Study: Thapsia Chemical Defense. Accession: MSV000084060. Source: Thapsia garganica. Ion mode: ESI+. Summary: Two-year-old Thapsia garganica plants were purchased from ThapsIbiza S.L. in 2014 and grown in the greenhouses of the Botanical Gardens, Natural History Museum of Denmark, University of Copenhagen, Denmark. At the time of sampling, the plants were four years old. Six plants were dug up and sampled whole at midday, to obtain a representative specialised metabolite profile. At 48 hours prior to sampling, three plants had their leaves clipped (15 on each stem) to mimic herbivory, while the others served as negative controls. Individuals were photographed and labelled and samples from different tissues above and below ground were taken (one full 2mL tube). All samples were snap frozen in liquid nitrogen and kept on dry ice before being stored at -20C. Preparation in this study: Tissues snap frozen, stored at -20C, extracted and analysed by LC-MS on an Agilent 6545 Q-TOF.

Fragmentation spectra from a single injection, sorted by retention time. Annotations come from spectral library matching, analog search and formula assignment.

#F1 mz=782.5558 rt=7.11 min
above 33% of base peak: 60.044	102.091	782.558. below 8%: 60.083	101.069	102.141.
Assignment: Unassigned.

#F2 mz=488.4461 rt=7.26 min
above 33% of base peak: 121.064 [C8H9O+]. 8-33%: 91.054 [C7H7+]	93.069 [C7H9+]	103.054 [C8H7+]. below 8%: 71.085 [C5H11+]	81.068	85.102	103.086	103.100	121.119	368.385 [C24H50NO+ loss of C8H8O].
Assignment: Level 2: N-Tetracosanoyltyramine | C32H57NO2 | [M+H]+ | CCCCCCCCCCCCCCCCCCCCCCCC(=O)NCCc1ccc(O)cc1 The spectrum does not place double bonds or branches. Belongs to Benzenoids > Phenols.

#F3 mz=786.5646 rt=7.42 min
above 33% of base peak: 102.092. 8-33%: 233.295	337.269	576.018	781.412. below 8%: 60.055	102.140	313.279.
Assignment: Not annotated.

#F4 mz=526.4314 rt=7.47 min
above 33% of base peak: 89.059	133.085	327.203 [C14H31O8+ loss of C13H29N]. 8-33%: 45.032 [C2H5O+]	177.111	219.123 [C10H19O5+]	283.930	328.207. below 8%: 89.094	89.111	133.139	177.150	186.223	190.940	224.750	252.020	327.129	327.166	327.889	328.292	328.329.
Assignment: C27H60NO8+; most likely C27H56O8 as [M+NH4]+. No structure assigned. Likely class: Organooxygen compounds. Confidence 0.93.
Chance of each structure for C27H56O8 [M+NH4]+: CCCCCCCCCCCC(C)OCCOCCOCCOCCOCCOCCOCCO (in silico) 0.07; CCCCCCCCCCCCCOCCOCCOCCOCCOCCOCCOCCO 0.07; not listed 0.86

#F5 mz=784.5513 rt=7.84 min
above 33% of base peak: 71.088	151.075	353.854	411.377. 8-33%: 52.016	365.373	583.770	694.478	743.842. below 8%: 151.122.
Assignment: Not annotated.
